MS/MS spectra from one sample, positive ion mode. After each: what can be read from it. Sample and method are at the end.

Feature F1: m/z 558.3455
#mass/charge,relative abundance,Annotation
126.0214,100,C2H8NO3S+
145.1011,26,C11H13+
147.1186,19,C8H19S+
149.1328,17,C11H17+
159.1157,21,C12H15+
173.1330,15,C13H17+
175.1491,21,C13H19+
184.0733,94,
187.1479,32,C14H19+
189.1626,27,C14H21+
201.1634,51,C15H21+
203.1794,20,C15H23+
213.1651,23,
215.1789,55,C16H23+
227.1747,15,
236.0600,23,C8H14NO5S+
248.0921,21,
250.1125,21,C10H20NO4S+
253.1924,15,C19H25+
255.2074,37,C19H27+
283.2406,54,C21H31+
379.3005,22,
397.3113,16,
504.3109,58,C29H46NO4S+ (3 H2O lost)
505.3114,17,
506.3169,24,C25H48NO7S+ (C4H4 lost)
522.3260,43,C29H48NO5S+ (2 H2O lost)
523.3333,21,
Result: Level 4: C29H52NO7S+. Retention time: 5.6 min.

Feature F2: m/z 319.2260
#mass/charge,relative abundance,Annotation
97.0672,8,
105.0722,7,
107.0809,6,
109.1055,6,
121.1038,9,
125.0962,5,C8H13O+ (C12H18O2 lost)
133.1055,6,
135.1138,7,
145.0980,6,
159.0785,7,C11H11O+ (C9H20O2 lost)
159.1163,10,C12H15+ (C8H16O3 lost)
173.1293,7,
175.1095,5,C12H15O+ (C8H16O2 lost)
197.1341,7,
205.1639,13,
207.1384,6,C13H19O2+ (C7H12O lost)
215.1798,5,C16H23+ (C4H8O3 lost)
219.1339,5,
229.1571,11,C16H21O+ (C4H10O2 lost)
233.1536,37,C15H21O2+ (C5H10O lost)
233.1884,10,C16H25O+ (C4H6O2 lost)
234.1609,5,
261.1840,100,C17H25O2+ (C3H6O lost)
262.1868,20,
299.1986,18,
300.2098,5,
301.2192,6,
317.2126,15,
Result: The ion is C20H31O3+. Confidence 0.99. Retention time: 5.7 min.
Candidates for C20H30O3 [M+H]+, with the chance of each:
  Oxymesterone, CC12CCC(=O)C(O)=C1CCC1C2CCC2(C)C1CCC2(C)O (0.35)
  none of these (0.65)

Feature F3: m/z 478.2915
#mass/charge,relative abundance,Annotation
104.1061,19,C5H14NO+
107.0864,5,C8H11+
109.1003,4,C8H13+
125.0025,15,
133.0971,4,
135.1115,5,
145.1007,5,C11H13+
147.1206,4,
149.1301,4,
159.1148,5,C12H15+
161.1281,4,
163.1132,4,
184.0730,100,
185.1339,4,
197.1287,4,C8H22O3P+
211.1470,4,
213.1654,4,C16H21+
223.1561,3,
251.1805,6,C19H23+
253.1897,3,
306.2756,3,
337.2711,22,C21H37O3+ (C2H8NO4P lost)
338.2686,5,C20H36NO3+ (C3H9O4P lost)
363.3065,15,
364.3051,5,
365.3277,3,
381.3178,10,
383.3197,4,
Result: The ion is C23H45NO7P+. Likely class: Glycerophospholipids. Confidence 0.97. Retention time: 5.7 min.

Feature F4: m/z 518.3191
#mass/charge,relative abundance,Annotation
104.1067,15,C5H14NO+
124.9994,5,
146.9810,41,C2H5NaO4P+
164.9892,2,
184.0726,100,
185.0751,4,
239.2362,3,
257.2438,3,
313.2708,37,C19H37O3+
314.2764,8,
459.2441,16,C21H41NaO7P+ (C3H9N lost)
460.2490,3,
502.3291,3,
518.3206,5,C24H50NNaO7P+ (precursor)
Result: The ion is C24H50NNaO7P+. Likely class: Glycerophospholipids. Confidence 1.00. Retention time: 5.8 min.

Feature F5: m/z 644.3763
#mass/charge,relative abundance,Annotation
122.0609,8,C7H8NO+
140.0702,10,C7H10NO2+
152.0695,6,C8H10NO2+
170.0816,9,C8H12NO3+
184.0722,37,
185.0738,3,
186.0763,3,
188.0919,36,C8H14NO4+
189.0961,4,
206.1022,14,C8H16NO5+
210.0519,5,C6H13NO5P+
220.0355,9,C7H11NO5P+
228.0633,4,
294.0685,6,
325.2134,4,
341.3032,100,C21H41O3+
342.3062,24,
343.2218,6,C15H36O6P+
343.3063,4,
349.2352,8,C21H33O4+
350.2375,4,
351.2501,5,C21H35O4+
463.3396,5,C28H47O5+ (CH12NO7P lost)
476.3103,4,C24H47NO6P+ (C5H12O6 lost)
542.3251,8,
560.3320,15,C28H51NO8P+ (CH8O4 lost)
561.3323,4,
587.3226,3,
Result: Ion C29H59NO12P+, likely [M+H]+ of C29H58NO12P; structure open. Likely class: Glycerophospholipids. Confidence 0.91. Retention time: 6.2 min.
Candidates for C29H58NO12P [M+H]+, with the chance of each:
  CCCCCCCCCCCCCCCCCC(=O)OCC(O)COP(=O)(O)OCCNCC1(O)OCC(O)C(O)C1O (0.32)
  CCCCCCCCCCCCCCCCCC(=O)OC(CO)COP(=O)(O)OCCNCC1(O)OCC(O)C(O)C1O (0.17)
  none of these (0.51)

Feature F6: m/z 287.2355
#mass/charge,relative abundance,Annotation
105.0689,4,C8H9+ (C12H22O lost)
109.1026,3,C8H13+ (C12H18O lost)
115.0550,4,C9H7+ (C11H24O lost)
121.0643,3,C8H9O+ (C12H22 lost)
121.1008,5,C9H13+ (C11H18O lost)
135.0808,35,C9H11O+ (C11H20 lost)
136.0828,8,
137.0932,3,
145.0979,4,
147.0807,3,C10H11O+ (C10H20 lost)
161.1305,3,C12H17+ (C8H14O lost)
171.1188,6,
173.1366,3,
175.1481,3,C13H19+ (C7H12O lost)
176.1149,3,
185.1292,5,
187.1519,3,
189.1240,4,
201.1257,4,C14H17O+ (C6H14 lost)
201.1620,3,C15H21+ (C5H10O lost)
203.1441,4,C14H19O+ (C6H12 lost)
205.1564,3,C14H21O+ (C6H10 lost)
213.1670,3,
217.1594,5,C15H21O+ (C5H10 lost)
227.1764,3,C17H23+ (C3H8O lost)
231.1713,3,C16H23O+ (C4H8 lost)
269.2259,6,C20H29+ (H2O lost)
287.2359,100,C20H31O+ (precursor)
Result: The ion is C20H31O+. Confidence 0.93. Retention time: 7.3 min.

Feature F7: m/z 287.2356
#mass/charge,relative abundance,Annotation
95.0861,6,C7H11+ (C13H20O lost)
107.0844,10,C8H11+ (C12H20O lost)
109.0999,6,C8H13+ (C12H18O lost)
119.0844,5,C9H11+ (C11H20O lost)
121.0657,8,C8H9O+ (C12H22 lost)
121.1000,9,C9H13+ (C11H18O lost)
135.0802,74,C9H11O+ (C11H20 lost)
135.1135,4,
136.0811,6,
137.1353,5,
145.1013,5,C11H13+ (C9H18O lost)
149.1372,5,
159.1180,6,C12H15+ (C8H16O lost)
161.0992,5,
161.1309,5,C12H17+ (C8H14O lost)
165.1273,5,C11H17O+ (C9H14 lost)
171.1168,5,C13H15+ (C7H16O lost)
175.1479,7,C13H19+ (C7H12O lost)
177.1282,5,C12H17O+ (C8H14 lost)
187.1490,7,C14H19+ (C6H12O lost)
191.1811,5,
199.1495,5,C15H19+ (C5H12O lost)
203.1487,4,
213.1649,5,C16H21+ (C4H10O lost)
227.1814,7,
245.1899,6,C17H25O+ (C3H6 lost)
269.2256,9,C20H29+ (H2O lost)
287.2365,100,C20H31O+ (precursor)
Result: The ion is C20H31O+. Confidence 1.00. Retention time: 7.4 min.

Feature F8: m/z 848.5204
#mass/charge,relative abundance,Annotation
146.9827,4,
184.0725,100,
185.0771,6,
503.3676,4,
515.3600,2,
629.4736,20,
630.4785,8,
665.4503,10,
666.4565,4,
667.4590,4,
753.4667,8,
754.4658,3,
789.4435,12,C45H67NaO8P+ (C3H9N lost)
790.4482,7,
791.4415,6,
848.5132,10,C48H76NNaO8P+ (precursor)
Result: The ion is C48H76NNaO8P+. Likely class: Glycerophospholipids. Confidence 0.93. Retention time: 7.8 min.

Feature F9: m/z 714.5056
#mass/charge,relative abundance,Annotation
107.0853,4,
121.1009,3,
125.0005,3,
131.0835,4,
135.1154,3,
147.1162,4,C11H15+
149.1315,5,C11H17+
159.1161,3,
161.1375,3,
163.1508,4,
173.1285,4,
175.1463,3,
184.0725,100,
185.0765,4,
239.2338,8,C16H31O+
243.2120,5,C18H27+
261.2195,10,C18H29O+
282.2757,4,
304.2570,7,
305.2649,3,
313.2718,7,C19H37O3+
314.2737,3,
317.2433,15,C21H33O2+
318.2530,3,
335.2497,4,
573.4845,81,C37H65O4+ (C2H8NO4P lost)
574.4893,30,
575.4876,6,
Result: The ion is C39H73NO8P+. Likely class: Glycerophospholipids. Confidence 1.00. Retention time: 7.9 min.

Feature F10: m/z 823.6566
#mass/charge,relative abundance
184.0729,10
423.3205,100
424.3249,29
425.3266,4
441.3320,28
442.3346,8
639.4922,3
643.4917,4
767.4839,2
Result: The ion is C54H88NaO4+. Likely class: Steroids and steroid derivatives. Confidence 0.94. Retention time: 8.0 min.

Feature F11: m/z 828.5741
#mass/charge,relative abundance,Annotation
146.9827,10,
184.0730,49,
185.0779,2,
613.4766,3,
641.5153,4,
642.5132,5,
643.5070,3,
645.5059,100,
646.5112,43,
647.5161,11,
648.5187,3,
739.4876,2,
765.5069,3,
769.5000,78,C40H75NaO10P+ (C3H9N lost)
770.3683,2,
770.5058,32,
771.5132,12,
772.5070,2,
825.5754,2,
828.5717,27,C43H84NNaO10P+ (precursor)
Result: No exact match. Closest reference: PC 34:1 ([M+Na]+ 782.5670), shifted by +46.0055 (+CH2O2). Formula C43H84NO10P, [M+Na]+. The link is tentative. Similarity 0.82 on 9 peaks. Retention time: 8.4 min.

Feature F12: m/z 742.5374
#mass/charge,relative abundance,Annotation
97.1018,5,C7H13+
105.0752,5,
109.0945,5,
117.0695,6,C9H9+
119.0820,5,
121.1014,7,C9H13+
135.1189,10,
137.1333,5,C10H17+
145.1030,5,
146.9825,10,C4H4O4P+
149.1328,5,C11H17+
163.1441,5,
184.0372,8,
184.0719,90,
185.0712,5,
243.2057,8,
261.2188,11,C18H29O+
267.2664,5,C18H35O+
304.2644,12,C20H34NO+
305.2669,5,
317.2491,19,C21H33O2+
318.2472,5,
335.2469,5,
341.3073,7,
601.5159,100,C39H69O4+ (C2H8NO4P lost)
602.5188,31,
603.5326,8,C39H71O4+ (C2H6NO4P lost)
605.5479,8,C39H73O4+ (C2H4NO4P lost)
Result: The ion is C41H77NO8P+. Likely class: Glycerophospholipids. Confidence 0.99. Retention time: 8.5 min.

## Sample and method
Source given for the study: animalia
MS platform: maXis
Preparation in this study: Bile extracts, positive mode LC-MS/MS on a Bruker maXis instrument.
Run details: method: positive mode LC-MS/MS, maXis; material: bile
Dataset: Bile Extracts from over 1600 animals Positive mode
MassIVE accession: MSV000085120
